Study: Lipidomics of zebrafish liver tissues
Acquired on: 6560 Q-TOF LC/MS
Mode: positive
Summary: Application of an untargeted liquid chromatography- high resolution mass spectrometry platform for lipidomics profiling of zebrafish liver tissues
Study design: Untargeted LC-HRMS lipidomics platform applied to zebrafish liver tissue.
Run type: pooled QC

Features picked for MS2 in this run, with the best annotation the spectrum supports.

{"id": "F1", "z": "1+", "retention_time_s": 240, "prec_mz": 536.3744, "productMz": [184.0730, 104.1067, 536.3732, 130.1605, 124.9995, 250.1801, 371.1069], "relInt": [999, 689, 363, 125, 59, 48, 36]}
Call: Level 3: LPC 19:1 | C27H54NO7P | [M+H]+. The chain is known only by its carbons and double bonds.
Assigned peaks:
  104.1067: C5H14NO+
  124.9995: C2H6O4P+
  184.0730: C5H15NO4P+
  250.1801: C15H24NO2+
  536.3732: C27H55NO7P+ (precursor)

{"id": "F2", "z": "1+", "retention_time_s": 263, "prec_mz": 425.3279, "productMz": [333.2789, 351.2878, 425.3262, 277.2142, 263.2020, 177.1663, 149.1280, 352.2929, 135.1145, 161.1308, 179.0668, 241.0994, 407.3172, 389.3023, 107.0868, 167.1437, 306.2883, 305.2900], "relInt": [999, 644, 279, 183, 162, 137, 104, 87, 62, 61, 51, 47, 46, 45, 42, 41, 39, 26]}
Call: C25H45O5+; most likely C25H44O5 as [M+H]+. No structure assigned. Likely class: Fatty Acyls. (p = 0.93).
Assigned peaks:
  167.1437: C11H19O+
  263.2020: C17H27O2+
  277.2142: C18H29O2+
  333.2789: C22H37O2+ (loss of C3H8O3)
  351.2878: C22H39O3+ (loss of C3H6O2)
  389.3023: C25H41O3+ (loss of 2 H2O)
  407.3172: C25H43O4+ (loss of H2O)
  425.3262: C25H45O5+ (precursor)
Structure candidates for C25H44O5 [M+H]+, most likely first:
  CCCCCc1oc(CCCCCCCCCCC(=O)OCC(O)CO)c(C)c1C (in silico), p=16%
  CCCCCc1oc(CCCCCCCCCCC(=O)OC(CO)CO)c(C)c1C (in silico), p=5%
  something else, p=79%

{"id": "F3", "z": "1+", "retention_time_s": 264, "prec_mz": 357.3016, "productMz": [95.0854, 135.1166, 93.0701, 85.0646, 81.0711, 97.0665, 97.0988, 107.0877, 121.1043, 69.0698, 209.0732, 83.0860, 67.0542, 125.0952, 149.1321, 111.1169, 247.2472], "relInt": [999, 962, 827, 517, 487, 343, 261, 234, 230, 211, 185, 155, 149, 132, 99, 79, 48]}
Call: Level 3: C21H40O4 | [M+H]+ | MG 18:1 or isomer. Double-bond position and branching are not determined. Compound class: monoacylglycerol.
Assigned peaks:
  67.0542: C5H7+
  69.0698: C5H9+
  83.0860: C6H11+
  85.0646: C5H9O+
  93.0701: C7H9+
  95.0854: C7H11+
  111.1169: C8H15+
  125.0952: C8H13O+
  135.1166: C10H15+
  149.1321: C11H17+

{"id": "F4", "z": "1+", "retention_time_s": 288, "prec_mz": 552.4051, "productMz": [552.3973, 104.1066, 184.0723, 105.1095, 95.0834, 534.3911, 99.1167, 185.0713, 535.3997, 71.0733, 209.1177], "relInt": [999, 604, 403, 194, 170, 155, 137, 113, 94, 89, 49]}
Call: Lipid: LPC 20:0 (C28H58NO7P, [M+H]+).
Assigned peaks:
  99.1167: C7H15+
  104.1066: C5H14NO+
  184.0723: C5H15NO4P+
  209.1177: C12H17O3+
  534.3911: C28H57NO6P+ (loss of H2O)
  552.3973: C28H59NO7P+ (precursor)

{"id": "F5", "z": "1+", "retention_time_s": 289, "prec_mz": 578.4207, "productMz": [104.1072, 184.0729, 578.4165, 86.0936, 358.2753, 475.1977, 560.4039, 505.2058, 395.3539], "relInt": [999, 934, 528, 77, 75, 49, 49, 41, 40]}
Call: [M+H]+ of LPC 22:1, C30H60NO7P (rule-based lipid annotation). The chain is known only by its carbons and double bonds.
Assigned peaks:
  104.1072: C5H14NO+
  184.0729: C5H15NO4P+
  560.4039: C30H59NO6P+ (loss of H2O)
  578.4165: C30H61NO7P+ (precursor)

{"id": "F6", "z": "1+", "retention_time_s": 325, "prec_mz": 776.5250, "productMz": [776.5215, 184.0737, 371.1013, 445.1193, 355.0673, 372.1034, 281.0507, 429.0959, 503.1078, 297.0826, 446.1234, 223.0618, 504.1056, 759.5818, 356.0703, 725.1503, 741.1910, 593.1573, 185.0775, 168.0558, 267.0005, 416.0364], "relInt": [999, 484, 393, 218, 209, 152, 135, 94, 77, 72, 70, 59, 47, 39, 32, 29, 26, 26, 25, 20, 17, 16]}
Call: Level 3: PC 36:7 | C44H74NO8P | [M+H]+.
Assigned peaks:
  184.0737: C5H15NO4P+
  223.0618: C14H9NO2+•
  776.5215: C44H75NO8P+ (precursor)

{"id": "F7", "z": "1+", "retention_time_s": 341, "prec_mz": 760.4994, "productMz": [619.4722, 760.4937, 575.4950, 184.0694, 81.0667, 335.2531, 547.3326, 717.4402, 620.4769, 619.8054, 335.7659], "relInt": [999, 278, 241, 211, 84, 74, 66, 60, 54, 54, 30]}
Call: Lipid: PE 38:8 (C43H70NO8P, [M+H]+). Sum composition; the individual chains are not resolved.
Assigned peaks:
  619.4722: C41H63O4+
  760.4937: C43H71NO8P+ (precursor)

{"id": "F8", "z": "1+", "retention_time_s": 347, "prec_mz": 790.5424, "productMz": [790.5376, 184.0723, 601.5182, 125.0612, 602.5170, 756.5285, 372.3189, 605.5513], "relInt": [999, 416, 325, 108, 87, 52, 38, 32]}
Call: Tentative composition C45H77NO8P+. (p = 0.74).
Assigned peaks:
  184.0723: C5H15NO4P+
  601.5182: C39H69O4+
  605.5513: C39H73O4+
  790.5376: C45H77NO8P+ (precursor)
